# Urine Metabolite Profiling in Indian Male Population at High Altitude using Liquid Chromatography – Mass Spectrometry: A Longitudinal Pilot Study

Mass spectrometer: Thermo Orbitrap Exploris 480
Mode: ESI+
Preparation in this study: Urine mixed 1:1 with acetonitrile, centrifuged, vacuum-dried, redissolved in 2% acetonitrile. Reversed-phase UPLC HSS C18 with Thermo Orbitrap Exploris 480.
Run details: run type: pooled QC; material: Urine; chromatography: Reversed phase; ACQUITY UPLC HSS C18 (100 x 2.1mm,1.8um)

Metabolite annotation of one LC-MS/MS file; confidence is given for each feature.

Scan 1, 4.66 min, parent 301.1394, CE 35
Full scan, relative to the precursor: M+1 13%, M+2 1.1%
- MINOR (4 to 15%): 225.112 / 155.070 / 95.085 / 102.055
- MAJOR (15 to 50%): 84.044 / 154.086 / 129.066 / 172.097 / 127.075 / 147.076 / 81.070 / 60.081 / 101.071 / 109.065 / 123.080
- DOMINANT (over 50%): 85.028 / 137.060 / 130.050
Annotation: Ion C13H21N2O6+, likely [M+H]+ of C13H20N2O6; structure open.

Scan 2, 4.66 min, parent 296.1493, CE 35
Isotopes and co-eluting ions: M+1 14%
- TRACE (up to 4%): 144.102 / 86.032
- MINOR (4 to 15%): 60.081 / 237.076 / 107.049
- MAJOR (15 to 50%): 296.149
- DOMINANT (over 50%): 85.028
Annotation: The ion is C15H22NO5+.

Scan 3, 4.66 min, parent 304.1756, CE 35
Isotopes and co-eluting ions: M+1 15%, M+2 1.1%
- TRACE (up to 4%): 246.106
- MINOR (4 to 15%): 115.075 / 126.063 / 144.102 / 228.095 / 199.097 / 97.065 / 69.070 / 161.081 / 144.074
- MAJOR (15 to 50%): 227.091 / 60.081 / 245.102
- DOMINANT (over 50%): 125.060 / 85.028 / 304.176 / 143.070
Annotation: acylcarnitine; CAR 7:1;O2; C14H25NO6; [M+H]+.

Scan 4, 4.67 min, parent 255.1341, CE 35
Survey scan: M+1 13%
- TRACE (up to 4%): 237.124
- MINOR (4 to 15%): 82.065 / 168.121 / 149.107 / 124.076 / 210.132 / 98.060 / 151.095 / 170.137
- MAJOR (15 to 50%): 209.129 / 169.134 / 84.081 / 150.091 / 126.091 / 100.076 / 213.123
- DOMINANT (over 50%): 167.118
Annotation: Ion C12H19N2O4+, likely [M+H]+ of C12H18N2O4; structure open.
Possible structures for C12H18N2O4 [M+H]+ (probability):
2-acetamido-6-(5-oxo-2H-pyrrol-1-yl)hexanoic acid, CC(=O)NC(CCCCN1CC=CC1=O)C(=O)O (0.31)
CC#CC(=O)NCCCCC(NC(C)=O)C(=O)O (in silico) (0.03)
not listed (0.66)

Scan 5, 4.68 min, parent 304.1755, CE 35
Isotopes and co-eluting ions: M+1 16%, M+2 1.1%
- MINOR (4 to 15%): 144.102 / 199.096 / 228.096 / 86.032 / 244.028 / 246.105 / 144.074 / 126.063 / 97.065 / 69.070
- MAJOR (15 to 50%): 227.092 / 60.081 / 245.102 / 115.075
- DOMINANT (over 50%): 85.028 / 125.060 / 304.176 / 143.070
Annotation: Lipid: CAR 7:1;O2 (C14H25NO6, [M+H]+).

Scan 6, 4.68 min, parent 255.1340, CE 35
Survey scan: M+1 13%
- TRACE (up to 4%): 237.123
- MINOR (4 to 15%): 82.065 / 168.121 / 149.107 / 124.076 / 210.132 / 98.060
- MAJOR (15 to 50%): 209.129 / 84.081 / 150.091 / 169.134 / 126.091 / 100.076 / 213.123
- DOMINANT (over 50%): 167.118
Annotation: Ion C12H19N2O4+, likely [M+H]+ of C12H18N2O4; structure open.
Possible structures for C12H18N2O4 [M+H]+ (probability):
2-acetamido-6-(5-oxo-2H-pyrrol-1-yl)hexanoic acid, CC(=O)NC(CCCCN1CC=CC1=O)C(=O)O (0.31)
CC#CC(=O)NCCCCC(NC(C)=O)C(=O)O (in silico) (0.03)
not listed (0.66)

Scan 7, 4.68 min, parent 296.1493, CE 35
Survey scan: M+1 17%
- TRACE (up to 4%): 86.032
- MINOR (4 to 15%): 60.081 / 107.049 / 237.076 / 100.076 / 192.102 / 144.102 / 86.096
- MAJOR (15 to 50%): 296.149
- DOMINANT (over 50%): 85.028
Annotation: The ion is C15H22NO5+.
Possible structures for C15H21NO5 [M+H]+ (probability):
4-hydroxyphenylacetoylcarnitine, C[N+](C)(C)CC(CC(=O)[O-])OC(=O)Cc1ccc(O)cc1 (0.28)
C[N+](C)(C)CC(CC(=O)[O-])OC(=O)Cc1cccc(O)c1 (in silico) (0.03)
not listed (0.69)

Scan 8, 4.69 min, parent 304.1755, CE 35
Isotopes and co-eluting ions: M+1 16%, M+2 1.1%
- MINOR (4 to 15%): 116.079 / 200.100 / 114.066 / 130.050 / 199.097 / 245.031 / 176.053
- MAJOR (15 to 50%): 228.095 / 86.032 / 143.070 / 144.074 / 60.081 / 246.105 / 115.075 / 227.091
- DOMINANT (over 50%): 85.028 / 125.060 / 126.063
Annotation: acylcarnitine; CAR 7:1;O2; C14H25NO6; [M+H]+.

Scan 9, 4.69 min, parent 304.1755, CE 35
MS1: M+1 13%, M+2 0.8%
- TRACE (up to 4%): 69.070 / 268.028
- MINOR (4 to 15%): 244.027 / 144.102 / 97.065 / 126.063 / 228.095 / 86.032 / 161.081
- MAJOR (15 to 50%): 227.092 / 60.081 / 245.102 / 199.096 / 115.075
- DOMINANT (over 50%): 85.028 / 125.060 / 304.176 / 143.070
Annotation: Level 3: CAR 7:1;O2 | C14H25NO6 | [M+H]+.

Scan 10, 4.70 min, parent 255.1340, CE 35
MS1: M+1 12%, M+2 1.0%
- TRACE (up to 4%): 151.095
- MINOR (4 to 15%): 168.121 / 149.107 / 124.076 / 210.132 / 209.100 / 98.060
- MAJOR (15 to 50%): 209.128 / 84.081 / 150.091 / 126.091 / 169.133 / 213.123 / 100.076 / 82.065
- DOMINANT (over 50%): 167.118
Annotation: Ion C12H19N2O4+, likely [M+H]+ of C12H18N2O4; structure open. Likely class: Carboxylic acids and derivatives.
Possible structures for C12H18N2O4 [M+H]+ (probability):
2-acetamido-6-(5-oxo-2H-pyrrol-1-yl)hexanoic acid, CC(=O)NC(CCCCN1CC=CC1=O)C(=O)O (0.31)
CC#CC(=O)NCCCCC(NC(C)=O)C(=O)O (in silico) (0.03)
not listed (0.66)

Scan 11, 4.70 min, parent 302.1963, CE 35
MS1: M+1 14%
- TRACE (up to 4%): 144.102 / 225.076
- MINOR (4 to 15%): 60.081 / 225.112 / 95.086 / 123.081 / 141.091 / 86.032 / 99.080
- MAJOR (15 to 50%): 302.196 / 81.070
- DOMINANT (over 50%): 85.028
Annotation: [M+H]+ of CAR 8:1;O, C15H27NO5 (rule-based lipid annotation).

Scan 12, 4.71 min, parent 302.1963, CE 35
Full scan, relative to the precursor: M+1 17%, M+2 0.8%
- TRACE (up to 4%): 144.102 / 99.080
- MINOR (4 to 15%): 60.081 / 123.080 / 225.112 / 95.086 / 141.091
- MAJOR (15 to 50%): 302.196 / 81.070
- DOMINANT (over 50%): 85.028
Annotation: Lipid: CAR 8:1;O (C15H27NO5, [M+H]+).

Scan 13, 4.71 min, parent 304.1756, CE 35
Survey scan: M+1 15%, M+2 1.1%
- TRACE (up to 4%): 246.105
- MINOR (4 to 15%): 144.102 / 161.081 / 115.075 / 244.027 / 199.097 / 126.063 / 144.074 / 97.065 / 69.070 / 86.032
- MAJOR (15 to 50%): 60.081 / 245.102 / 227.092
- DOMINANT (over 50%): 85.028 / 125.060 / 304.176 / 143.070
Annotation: Level 3: CAR 7:1;O2 | C14H25NO6 | [M+H]+. The places of the oxygens and of any double bond are not determined.

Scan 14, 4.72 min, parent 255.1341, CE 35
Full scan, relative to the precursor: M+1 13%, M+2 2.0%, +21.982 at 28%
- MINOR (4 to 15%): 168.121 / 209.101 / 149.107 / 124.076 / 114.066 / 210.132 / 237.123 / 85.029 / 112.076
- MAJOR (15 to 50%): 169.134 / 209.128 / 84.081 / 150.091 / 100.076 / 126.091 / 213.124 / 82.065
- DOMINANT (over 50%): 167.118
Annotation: Ion C12H19N2O4+, likely [M+H]+ of C12H18N2O4; structure open.
Possible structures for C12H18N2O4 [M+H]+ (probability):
2-acetamido-6-(5-oxo-2H-pyrrol-1-yl)hexanoic acid, CC(=O)NC(CCCCN1CC=CC1=O)C(=O)O (0.31)
CC#CC(=O)NCCCCC(NC(C)=O)C(=O)O (in silico) (0.03)
not listed (0.66)

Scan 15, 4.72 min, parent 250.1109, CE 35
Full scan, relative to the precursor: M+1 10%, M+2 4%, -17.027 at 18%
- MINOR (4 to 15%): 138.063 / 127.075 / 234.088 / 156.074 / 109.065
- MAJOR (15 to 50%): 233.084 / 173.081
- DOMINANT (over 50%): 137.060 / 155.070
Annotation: Ion C10H20NO4S+, likely [M+NH4]+ of C10H16O4S; structure open.

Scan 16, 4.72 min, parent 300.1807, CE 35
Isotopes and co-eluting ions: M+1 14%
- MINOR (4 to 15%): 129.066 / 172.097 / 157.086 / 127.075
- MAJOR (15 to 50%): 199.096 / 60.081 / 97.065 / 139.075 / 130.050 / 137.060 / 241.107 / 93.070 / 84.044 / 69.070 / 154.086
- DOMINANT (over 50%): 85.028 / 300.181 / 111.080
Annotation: CAR 8:2;O, C15H25NO5, [M+H]+; acylcarnitine by its class-specific fragments.

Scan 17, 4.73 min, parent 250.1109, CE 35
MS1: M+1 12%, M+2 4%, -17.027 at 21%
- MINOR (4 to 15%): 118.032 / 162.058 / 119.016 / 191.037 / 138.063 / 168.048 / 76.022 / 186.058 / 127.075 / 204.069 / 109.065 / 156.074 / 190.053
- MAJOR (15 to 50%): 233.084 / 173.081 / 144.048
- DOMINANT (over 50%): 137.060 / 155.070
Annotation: Best ion formula, uncertain: C10H20NO4S+.

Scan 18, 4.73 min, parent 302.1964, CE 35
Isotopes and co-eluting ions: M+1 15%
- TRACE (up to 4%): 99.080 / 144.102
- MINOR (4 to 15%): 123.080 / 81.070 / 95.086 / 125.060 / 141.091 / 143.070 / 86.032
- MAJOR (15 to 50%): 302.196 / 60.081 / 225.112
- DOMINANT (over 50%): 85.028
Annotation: Level 3: CAR 8:1;O | C15H27NO5 | [M+H]+.

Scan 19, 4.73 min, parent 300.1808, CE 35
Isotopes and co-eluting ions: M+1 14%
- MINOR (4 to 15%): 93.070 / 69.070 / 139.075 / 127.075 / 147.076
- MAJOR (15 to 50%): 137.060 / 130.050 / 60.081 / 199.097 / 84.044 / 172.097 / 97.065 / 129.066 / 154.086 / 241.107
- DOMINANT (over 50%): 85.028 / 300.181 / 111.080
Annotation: Fragments are those of a acylcarnitine. Mass fits CAR 8:2;O, C15H25NO5, as [M+H]+.

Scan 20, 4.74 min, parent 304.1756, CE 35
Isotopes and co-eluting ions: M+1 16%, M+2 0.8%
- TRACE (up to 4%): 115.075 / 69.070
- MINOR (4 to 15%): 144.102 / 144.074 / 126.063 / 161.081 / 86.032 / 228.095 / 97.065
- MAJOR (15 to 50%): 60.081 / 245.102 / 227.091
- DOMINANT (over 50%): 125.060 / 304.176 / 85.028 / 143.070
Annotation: Lipid: CAR 7:1;O2 (C14H25NO6, [M+H]+).

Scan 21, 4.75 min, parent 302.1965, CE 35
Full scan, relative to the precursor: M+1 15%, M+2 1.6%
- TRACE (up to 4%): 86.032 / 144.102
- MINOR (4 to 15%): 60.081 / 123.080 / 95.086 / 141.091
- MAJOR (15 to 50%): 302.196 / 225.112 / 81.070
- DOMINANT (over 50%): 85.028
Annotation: Level 3: CAR 8:1;O | C15H27NO5 | [M+H]+.

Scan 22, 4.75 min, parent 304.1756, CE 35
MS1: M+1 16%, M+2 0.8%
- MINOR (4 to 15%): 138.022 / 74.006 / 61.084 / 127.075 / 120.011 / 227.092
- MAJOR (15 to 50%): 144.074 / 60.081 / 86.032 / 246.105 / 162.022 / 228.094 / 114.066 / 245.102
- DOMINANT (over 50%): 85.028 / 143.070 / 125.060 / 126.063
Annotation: Fragments are those of a acylcarnitine. Mass fits CAR 7:1;O2, C14H25NO6, as [M+H]+.

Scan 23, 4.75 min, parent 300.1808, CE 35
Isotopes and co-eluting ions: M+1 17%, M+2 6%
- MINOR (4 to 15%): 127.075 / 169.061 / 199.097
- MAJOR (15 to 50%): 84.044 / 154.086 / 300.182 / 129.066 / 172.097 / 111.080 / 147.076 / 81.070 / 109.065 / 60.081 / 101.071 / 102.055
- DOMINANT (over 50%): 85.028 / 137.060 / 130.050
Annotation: Level 3: CAR 8:2;O | C15H25NO5 | [M+H]+.

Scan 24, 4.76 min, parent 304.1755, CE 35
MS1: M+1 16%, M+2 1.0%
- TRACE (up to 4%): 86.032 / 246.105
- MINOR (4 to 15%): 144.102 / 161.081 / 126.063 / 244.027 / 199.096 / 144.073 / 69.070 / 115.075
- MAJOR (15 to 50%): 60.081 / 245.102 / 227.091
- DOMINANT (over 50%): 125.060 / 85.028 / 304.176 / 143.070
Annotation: [M+H]+ of CAR 7:1;O2, C14H25NO6 (rule-based lipid annotation).

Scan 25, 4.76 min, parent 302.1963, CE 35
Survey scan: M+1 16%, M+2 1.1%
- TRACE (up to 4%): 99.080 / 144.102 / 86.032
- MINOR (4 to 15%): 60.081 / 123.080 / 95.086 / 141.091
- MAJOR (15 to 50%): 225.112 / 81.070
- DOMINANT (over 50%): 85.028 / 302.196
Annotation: acylcarnitine; CAR 8:1;O; C15H27NO5; [M+H]+.

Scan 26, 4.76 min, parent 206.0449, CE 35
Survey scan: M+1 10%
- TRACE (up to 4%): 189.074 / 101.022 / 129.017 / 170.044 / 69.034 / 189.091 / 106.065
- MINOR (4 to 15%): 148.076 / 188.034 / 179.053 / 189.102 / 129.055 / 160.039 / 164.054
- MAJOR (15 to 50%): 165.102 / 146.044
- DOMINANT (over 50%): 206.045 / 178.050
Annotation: Ion C10H8NO4+, likely [M+H]+ of C10H7NO4; structure open.

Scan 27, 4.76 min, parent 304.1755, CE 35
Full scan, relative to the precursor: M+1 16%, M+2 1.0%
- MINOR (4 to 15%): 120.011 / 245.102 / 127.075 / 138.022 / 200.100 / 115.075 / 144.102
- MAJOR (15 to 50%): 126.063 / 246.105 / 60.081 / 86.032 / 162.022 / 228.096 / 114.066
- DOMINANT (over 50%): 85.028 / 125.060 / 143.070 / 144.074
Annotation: Level 3: CAR 7:1;O2 | C14H25NO6 | [M+H]+.

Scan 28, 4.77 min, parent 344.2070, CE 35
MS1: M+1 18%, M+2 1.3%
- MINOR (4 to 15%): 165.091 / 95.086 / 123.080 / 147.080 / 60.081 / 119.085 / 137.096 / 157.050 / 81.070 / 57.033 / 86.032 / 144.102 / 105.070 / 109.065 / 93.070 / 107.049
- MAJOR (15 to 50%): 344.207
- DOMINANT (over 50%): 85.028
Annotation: [M+H]+ of CAR 10:2;O2, C17H29NO6 (rule-based lipid annotation). The places of the oxygens and of any double bond are not determined.

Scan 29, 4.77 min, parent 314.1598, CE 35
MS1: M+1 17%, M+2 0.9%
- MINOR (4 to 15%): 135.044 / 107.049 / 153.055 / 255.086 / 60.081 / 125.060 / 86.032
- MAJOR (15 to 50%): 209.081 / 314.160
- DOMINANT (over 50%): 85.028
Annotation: The ion is C15H24NO6+. Likely class: Fatty Acyls.
